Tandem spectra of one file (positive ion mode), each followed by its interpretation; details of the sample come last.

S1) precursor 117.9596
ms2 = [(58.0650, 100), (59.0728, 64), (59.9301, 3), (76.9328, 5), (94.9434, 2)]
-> Not annotated. Retention time: 137 s.

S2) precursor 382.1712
ms2 = [(67.0540, 3), (69.0696, 3), (70.0285, 3), (72.0441, 22, "C3H6NO+"), (85.0282, 4), (85.0645, 6, "C5H9O+"), (90.0546, 100, "C3H8NO2+"), (95.0488, 3), (98.0233, 8, "C4H4NO2+"), (103.0750, 3), (116.0339, 17, "C4H6NO3+"), (124.0754, 9, "C7H10NO+"), (142.0861, 4), (166.0860, 3), (174.1126, 4, "C8H16NO3+"), (184.0968, 33, "C9H14NO3+"), (202.1073, 41, "C9H16NO4+"), (220.1182, 52, "C9H18NO5+")]
-> Ion formula C15H28NO10+; adduct and structure open. Likely class: Fatty Acyls. Estimated probability 1.00. Retention time: 139 s.

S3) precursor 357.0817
ms2 = [(69.0332, 12, "C4H5O+"), (81.0333, 5, "C5H5O+"), (85.0282, 5, "C4H5O2+"), (97.0280, 4, "C5H5O2+"), (123.0439, 32, "C7H7O2+"), (133.0281, 17, "C8H5O2+"), (135.0439, 15, "C8H7O2+"), (137.0601, 5, "C8H9O2+"), (147.0431, 6, "C9H7O2+"), (151.0390, 19, "C8H7O3+"), (161.0236, 27, "C9H5O3+"), (179.0341, 100, "C9H7O4+"), (216.1994, 4), (284.7286, 5)]
-> Ion formula C15H17O10+; adduct and structure open. Estimated probability 1.00. Retention time: 139 s.

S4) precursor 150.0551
ms2 = [(53.0385, 25, "C4H5+"), (55.9343, 9), (65.0384, 20, "C5H5+"), (67.0540, 60, "C5H7+"), (67.9347, 4), (71.9290, 3), (72.9370, 5), (77.0384, 8), (79.0541, 4, "C6H7+"), (90.9475, 3), (93.0572, 4), (94.0649, 100, "C6H8N+"), (95.0490, 8, "C6H7O+"), (106.0650, 14, "C7H8N+"), (122.0599, 21, "C7H8NO+"), (150.0550, 6, "C8H8NO2+ (precursor)")]
-> Neutral formula C8H9NO3 ([M+H-H2O]+); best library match Pyridoxal, SMILES Cc1ncc(CO)c(C=O)c1O. Retention time: 140 s.

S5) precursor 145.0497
ms2 = [(53.0385, 59, "C4H5+"), (55.0178, 53, "C3H3O+"), (55.9344, 71), (57.0334, 51, "C3H5O+"), (61.0284, 16, "C2H5O2+"), (62.9290, 86), (69.0334, 100, "C4H5O+"), (78.9968, 13), (81.0334, 35, "C5H5O+"), (85.0283, 87, "C4H5O2+"), (97.0285, 34, "C5H5O2+"), (98.9555, 18), (100.1121, 14), (103.9556, 11), (112.9711, 20), (116.9662, 37), (122.0196, 14), (130.9821, 47)]
-> Ion formula C6H9O4+; adduct and structure open. Estimated probability 0.93. Retention time: 142 s.

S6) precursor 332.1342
ms2 = [(61.0284, 5, "C2H5O2+"), (69.0334, 12, "C4H5O+"), (81.0338, 5, "C5H5O+"), (85.0282, 39, "C4H5O2+"), (91.0541, 4, "C7H7+"), (95.0490, 14, "C6H7O+"), (97.0285, 8, "C5H5O2+"), (107.0490, 21, "C7H7O+"), (109.0282, 4, "C6H5O2+"), (119.0495, 4, "C8H7O+"), (123.0440, 40, "C7H7O2+"), (127.0389, 8, "C6H7O3+"), (135.0441, 100, "C8H7O2+"), (137.0597, 24), (152.8283, 3), (153.0547, 12), (214.0479, 3), (226.2165, 4)]
-> Level 3: related to the [M+NH4]+ ion of 3-[4-[(2S,3R,4S,5S,6R)-3,4,5-trihydroxy-6-(hydroxymethyl)oxan-2-yl]oxyphenyl]prop-2-enoic acid, O=C(O)C=Cc1ccc(OC2OC(CO)C(O)C(O)C2O)cc1, with -C (-12.0000 Da). Ion C14H22NO8+, neutral C14H18O8. The formula is firmer than the structure. Retention time: 144 s.

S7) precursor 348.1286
ms2 = [(61.0281, 11, "C2H5O2+"), (69.0332, 22, "C4H5O+"), (81.0330, 6, "C5H5O+"), (85.0281, 100, "C4H5O2+"), (91.0389, 5, "C3H7O3+"), (95.9492, 2), (97.0282, 26, "C5H5O2+"), (99.0436, 7, "C5H7O2+"), (109.0281, 9, "C6H5O2+"), (123.0438, 98, "C7H7O2+"), (127.0387, 16, "C6H7O3+"), (145.0493, 4, "C6H9O4+"), (151.0381, 10, "C8H7O3+"), (208.8835, 7), (210.2560, 2)]
-> C14H22NO9+; most likely C14H18O9 as [M+NH4]+. No structure assigned. Likely class: Organooxygen compounds. Estimated probability 0.99. Retention time: 145 s.
Ranked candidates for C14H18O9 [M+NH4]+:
0.11 O=C(O)Cc1ccc(O)c(OC2OC(CO)C(O)C(O)C2O)c1
0.11 O=C(O)Cc1ccc(O)cc1OC1OC(CO)C(O)C(O)C1O
0.05 Phenylacetic acid + 2O, O-Hex, O=C(O)Cc1cc(O)ccc1OC1OC(CO)C(O)C(O)C1O
0.05 O=C(O)Cc1ccc(OC2OC(CO)C(O)C(O)C2O)c(O)c1 (in silico)
0.68 not listed

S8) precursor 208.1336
ms2 = [(58.0651, 15, "C3H8N+"), (59.0729, 8), (60.0807, 36, "C3H10N+ protonated trimethylamine"), (79.0541, 22, "C6H7+"), (103.0542, 100, "C8H7+"), (105.0698, 2), (107.0491, 52, "C7H7O+"), (131.0493, 28, "C9H7O+"), (208.1337, 4, "C12H18NO2+ (precursor)")]
-> [M+H]+, C12H17NO2, C[N+](C)(C)C(Cc1ccccc1)C(=O)[O-], Phenylalanine betaine [level 2]. Belongs to Organic acids and derivatives > Carboxylic acids and derivatives. Retention time: 146 s.

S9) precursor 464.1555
ms2 = [(69.0331, 23, "C4H5O+"), (81.0330, 8, "C5H5O+"), (85.0280, 50, "C4H5O2+"), (87.0436, 5, "C4H7O2+"), (97.0279, 26, "C5H5O2+"), (99.0436, 6, "C5H7O2+"), (109.0279, 5, "C6H5O2+"), (127.0386, 13, "C6H7O3+"), (147.0435, 9, "C9H7O2+"), (170.0571, 5), (179.0705, 10, "C10H11O3+"), (256.0966, 11, "C15H14NO3+"), (259.0835, 10), (266.0807, 17, "C16H12NO3+"), (272.0917, 70, "C15H14NO4+"), (274.1077, 8, "C15H16NO4+"), (284.0919, 71, "C16H14NO4+"), (302.1023, 100, "C16H16NO5+")]
-> Ion formula C22H26NO10+; adduct and structure open. Estimated probability 1.00. Retention time: 147 s.

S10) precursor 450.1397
ms2 = [(69.0334, 3), (85.0282, 9, "C4H5O2+"), (97.0276, 3), (109.0282, 3), (135.0447, 3), (137.0234, 53, "C7H5O3+"), (152.0706, 100, "C8H10NO2+"), (167.0338, 3), (178.0495, 3), (193.0844, 3), (288.0877, 14), (408.7951, 2)]
-> Ion formula C21H24NO10+; adduct and structure open. Estimated probability 0.95. Retention time: 147 s.

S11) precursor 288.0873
ms2 = [(107.0489, 7, "C7H7O+"), (109.0285, 3), (135.0441, 14, "C8H7O2+"), (137.0233, 100, "C7H5O3+"), (152.0706, 63, "C8H10NO2+")]
-> C15H14NO5+; most likely C15H13NO5 as [M+H]+. No structure assigned. Estimated probability 0.82. Retention time: 148 s.
Ranked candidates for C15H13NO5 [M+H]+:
0.15 2-[(2,4-dihydroxybenzoyl)amino]-2-phenylacetic acid, O=C(NC(C(=O)O)c1ccccc1)c1ccc(O)cc1O
0.06 2-[(2,6-dihydroxybenzoyl)amino]-2-phenylacetic acid, O=C(NC(C(=O)O)c1ccccc1)c1c(O)cccc1O
0.79 not listed

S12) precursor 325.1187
ms2 = [(69.0334, 5, "C4H5O+"), (69.0696, 8, "C5H9+"), (71.0853, 5), (81.0694, 4), (83.0856, 4, "C6H11+"), (85.0282, 6, "C4H5O2+"), (91.0540, 5, "C7H7+"), (93.0698, 4), (119.0490, 16, "C8H7O+"), (121.1008, 4), (135.1171, 4), (137.0598, 22, "C8H9O2+"), (147.0441, 100, "C9H7O2+"), (164.0710, 4, "C9H10NO2+"), (189.0662, 10, "C10H9N2O2+"), (261.1023, 6, "C17H13N2O+"), (307.1084, 27, "C18H15N2O3+"), (325.1202, 12, "C18H17N2O4+ (precursor)")]
-> Ion formula C18H17N2O4+; adduct and structure open. Estimated probability 0.95. Retention time: 148 s.

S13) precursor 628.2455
ms2 = [(85.0282, 33, "C4H5O2+"), (87.0438, 26, "C4H7O2+"), (97.0282, 43, "C5H5O2+"), (115.0389, 34, "C5H7O3+"), (127.0390, 5, "C6H7O3+"), (133.0494, 11, "C5H9O4+"), (137.0597, 100, "C8H9O2+"), (145.0493, 8, "C6H9O4+"), (151.0752, 6, "C9H11O2+"), (161.0598, 5, "C10H9O2+"), (165.0549, 16, "C9H9O3+"), (179.0704, 18, "C10H11O3+"), (191.0701, 5, "C11H11O3+"), (203.0704, 6, "C12H11O3+"), (205.0861, 5, "C12H13O3+"), (221.0812, 6, "C12H13O4+"), (233.0810, 17, "C13H13O4+"), (263.0915, 7, "C14H15O5+")]
-> Ion formula C25H42NO17+; adduct and structure open. Estimated probability 1.00. Retention time: 150 s.

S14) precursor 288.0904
ms2 = [(123.0264, 17, "C7H7S+"), (135.0442, 8, "C8H7O2+"), (147.0264, 3), (149.0058, 12, "C8H5OS+"), (150.0677, 5), (151.0213, 18, "C8H7OS+"), (165.0370, 3), (165.0788, 3), (166.0323, 5, "C8H8NOS+"), (167.0165, 6, "C8H7O2S+"), (168.0243, 4), (175.0215, 6, "C10H7OS+"), (181.0321, 16, "C9H9O2S+"), (182.0398, 100, "C9H10O2S+•"), (183.0477, 15, "C9H11O2S+"), (197.0632, 5, "C10H13O2S+"), (207.0476, 8, "C11H11O2S+"), (271.0638, 4, "C12H15O5S+")]
-> Ion formula C12H18NO5S+; adduct and structure open. Estimated probability 0.91. Retention time: 153 s.

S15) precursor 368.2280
ms2 = [(69.0333, 6, "C4H5O+"), (69.0920, 2), (81.0697, 6, "C6H9+"), (85.0282, 31, "C4H5O2+"), (93.0697, 16, "C7H9+"), (95.0854, 15, "C7H11+"), (97.0284, 4), (97.0648, 11, "C6H9O+"), (107.0854, 20, "C8H11+"), (109.0283, 4), (109.1010, 16, "C8H13+"), (127.0389, 8, "C6H7O3+"), (135.1168, 100, "C10H15+"), (145.0495, 5, "C6H9O4+"), (153.1274, 59, "C10H17O+"), (205.0470, 9), (236.8698, 2), (283.9192, 2)]
-> C16H34NO8+; most likely C16H30O8 as [M+NH4]+. No structure assigned. Estimated probability 0.95. Retention time: 155 s.

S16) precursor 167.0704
ms2 = [(53.0384, 4, "C4H5+"), (55.0177, 3), (65.0384, 3), (67.0540, 4), (77.0384, 6, "C6H5+"), (78.0462, 11, "C6H6+•"), (79.0540, 44, "C6H7+"), (91.0540, 31, "C7H7+"), (93.0697, 7, "C7H9+"), (95.0489, 47, "C6H7O+"), (103.0540, 7, "C8H7+"), (106.0412, 7), (107.0490, 100, "C7H7O+"), (121.0647, 13, "C8H9O+"), (134.0362, 3), (135.0441, 23, "C8H7O2+"), (152.0469, 23, "C8H8O3+•"), (167.0706, 3, "C9H11O3+ (precursor)")]
-> Ion formula C9H11O3+; adduct and structure open. Estimated probability 1.00. Retention time: 156 s.

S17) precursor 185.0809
ms2 = [(53.0386, 2), (77.0385, 8, "C6H5+"), (78.0463, 4), (79.0541, 30, "C6H7+"), (91.0541, 26, "C7H7+"), (93.0698, 10, "C7H9+"), (95.0491, 24, "C6H7O+"), (98.9613, 3), (103.0542, 7, "C8H7+"), (106.0413, 4), (107.0491, 100, "C7H7O+"), (121.0649, 18, "C8H9O+"), (134.0363, 2), (135.0442, 37, "C8H7O2+"), (152.0470, 27, "C8H8O3+•"), (167.0706, 11, "C9H11O3+")]
-> Ion formula C9H13O4+; adduct and structure open. Estimated probability 1.00. Retention time: 156 s.

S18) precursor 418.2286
ms2 = [(74.0964, 13), (85.0283, 9, "C4H5O2+"), (89.0595, 100, "C4H9O2+"), (97.0285, 4, "C5H5O2+"), (133.0859, 47, "C6H13O3+"), (151.0969, 5, "C6H15O4+"), (177.1124, 6, "C8H17O4+"), (195.1214, 5), (239.1492, 13, "C10H23O6+")]
-> C16H36NO11+; most likely C16H32O11 as [M+NH4]+. No structure assigned. Estimated probability 0.96. Retention time: 156 s.
Ranked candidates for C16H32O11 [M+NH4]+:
0.20 OCCOCCOCCOCCOCCOC1OC(CO)C(O)C(O)C1O (in silico)
0.80 not listed

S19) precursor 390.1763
ms2 = [(90.9199, 3), (91.0540, 11, "C7H7+"), (95.0490, 5, "C6H7O+"), (119.0485, 5, "C8H7O+"), (123.0444, 6, "C7H7O2+"), (137.0599, 14, "C8H9O2+"), (151.0392, 6, "C8H7O3+"), (153.0547, 10, "C8H9O3+"), (155.9621, 4), (165.0549, 100, "C9H9O3+"), (167.0706, 29, "C9H11O3+"), (183.0655, 10, "C9H11O4+"), (270.0115, 4)]
-> C17H28NO9+; most likely C17H24O9 as [M+NH4]+. No structure assigned. Estimated probability 0.75. Retention time: 157 s.

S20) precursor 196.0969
ms2 = [(79.0540, 6, "C6H7+"), (94.0649, 29, "C6H8N+"), (95.0727, 9), (96.0806, 6, "C6H10N+"), (98.0599, 8, "C5H8NO+"), (106.0649, 8, "C7H8N+"), (116.9660, 4), (122.0600, 100, "C7H8NO+"), (123.0678, 9), (124.0756, 49, "C7H10NO+"), (125.0596, 7, "C7H9O2+"), (130.9819, 6), (140.0707, 4, "C7H10NO2+"), (150.0551, 28, "C8H8NO2+"), (151.0629, 10), (152.0707, 7, "C8H10NO2+"), (168.1022, 5, "C9H14NO2+"), (178.0867, 6, "C10H12NO2+")]
-> Ion formula C10H14NO3+; adduct and structure open. Estimated probability 0.99. Retention time: 161 s.
Ranked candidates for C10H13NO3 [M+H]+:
0.10 1-ethoxy-6-methyl-1,3-dihydrofuro[3,4-c]pyridin-7-ol, CCOC1OCc2cnc(C)c(O)c21
0.90 not listed

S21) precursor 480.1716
ms2 = [(69.0336, 3), (71.0489, 88, "C4H7O+"), (73.0059, 4), (75.0440, 6, "C3H7O2+"), (83.0490, 13, "C5H7O+"), (85.0282, 100, "C4H5O2+"), (97.0283, 6, "C5H5O2+"), (111.0446, 4, "C6H7O2+"), (127.0390, 4, "C6H7O3+"), (129.0546, 25, "C6H9O3+"), (137.0232, 4), (151.9347, 3), (155.0337, 7, "C7H7O4+"), (174.8847, 3), (272.0910, 4), (282.0771, 9), (282.2665, 3), (320.3309, 4)]
-> C19H30NO13+; most likely C19H26O13 as [M+NH4]+. No structure assigned. Likely class: Organooxygen compounds. Estimated probability 0.97. Retention time: 162 s.

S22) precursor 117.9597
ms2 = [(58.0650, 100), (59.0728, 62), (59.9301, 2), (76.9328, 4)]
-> Not annotated. Retention time: 170 s.

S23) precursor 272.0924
ms2 = [(107.0490, 100, "C7H7O+"), (115.0541, 3), (123.0439, 8, "C7H7O2+"), (143.0493, 8, "C10H7O+"), (145.0650, 5, "C10H9O+"), (161.0598, 15, "C10H9O2+"), (255.1010, 2), (257.0687, 15, "C14H11NO4+•"), (272.0926, 13, "C15H14NO4+ (precursor)")]
-> C15H14NO4+; most likely C15H13NO4 as [M+H]+. No structure assigned. Estimated probability 0.76. Retention time: 170 s.

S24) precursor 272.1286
ms2 = [(107.0490, 100, "C7H7O+ hydroxybenzyl"), (115.0541, 4, "C9H7+"), (123.0440, 8, "C7H7O2+"), (143.0493, 7, "C10H7O+"), (145.0647, 7, "C10H9O+"), (161.0598, 15, "C10H9O2+"), (209.0968, 3, "C15H13O+"), (257.0689, 10)]
-> [M+H]+, C16H17NO3, Oc1ccc(CC2NCCc3cc(O)c(O)cc32)cc1, Higenamine [level 2]. Belongs to Organoheterocyclic compounds > Isoquinolines and derivatives. Retention time: 171 s.

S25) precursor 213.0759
ms2 = [(55.9565, 5), (79.0545, 18, "C6H7+"), (95.0495, 24, "C6H7O+"), (98.8993, 4), (107.0497, 100, "C7H7O+"), (123.0445, 11, "C7H7O2+"), (135.0450, 20), (140.0477, 99), (163.0395, 6, "C9H7O3+"), (167.0717, 14)]
-> C10H13O5+; most likely C10H12O5 as [M+H]+. No structure assigned. Estimated probability 0.97. Retention time: 174 s.
Ranked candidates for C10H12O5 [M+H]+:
0.27 Danielone, COc1cc(C(=O)CO)cc(OC)c1O
0.73 not listed

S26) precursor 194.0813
ms2 = [(55.0181, 3), (65.0388, 3), (67.0544, 8, "C5H7+"), (80.0496, 10, "C5H6N+"), (82.0653, 5, "C5H8N+"), (93.0575, 7), (94.0653, 48, "C6H8N+"), (95.0494, 3), (110.0602, 37, "C6H8NO+"), (111.0443, 3), (120.0447, 5, "C7H6NO+"), (121.0287, 5, "C7H5O2+"), (121.0524, 9), (122.0602, 100, "C7H8NO+"), (138.0552, 31, "C7H8NO2+"), (149.0474, 5), (150.0552, 61, "C8H8NO2+"), (166.0502, 7, "C8H8NO3+")]
-> Ion formula C10H12NO3+; adduct and structure open. Estimated probability 0.99. Retention time: 182 s.

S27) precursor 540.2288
ms2 = [(77.9616, 5), (85.0282, 14, "C4H5O2+"), (127.0389, 5, "C6H7O3+"), (181.0863, 100, "C10H13O3+"), (199.0967, 38, "C10H15O4+"), (314.7739, 4), (537.9146, 5)]
-> C22H38NO14+; most likely C22H34O14 as [M+NH4]+. No structure assigned. Likely class: Organooxygen compounds. Estimated probability 0.98. Retention time: 183 s.

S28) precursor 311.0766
ms2 = [(65.0384, 6, "C5H5+"), (93.0332, 5, "C6H5O+"), (99.0436, 4), (109.0283, 12, "C6H5O2+"), (121.0283, 25, "C7H5O2+"), (127.0387, 7, "C6H7O3+"), (167.0340, 100, "C8H7O4+")]
-> Tentative composition C14H15O8+. Estimated probability 0.83. Retention time: 186 s.

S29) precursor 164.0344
ms2 = [(53.0385, 5), (55.9343, 3), (67.0177, 18, "C4H3O+"), (68.0129, 100, "C3H2NO+"), (80.0494, 5, "C5H6N+"), (81.0334, 3), (108.0443, 36, "C6H6NO+"), (126.0549, 4), (136.0394, 36, "C7H6NO2+"), (164.0344, 7, "C8H6NO3+ (precursor)")]
-> Ion formula C8H6NO3+; adduct and structure open. Estimated probability 1.00. Retention time: 193 s.

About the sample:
Species: Piper
Mass spectrometer: Orbitrap ID-X
Preparation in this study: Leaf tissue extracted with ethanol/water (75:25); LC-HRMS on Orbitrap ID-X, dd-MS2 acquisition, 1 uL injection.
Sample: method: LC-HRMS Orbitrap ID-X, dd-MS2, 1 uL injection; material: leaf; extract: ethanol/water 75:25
Project: Piper Plants LC-HRMS Screening
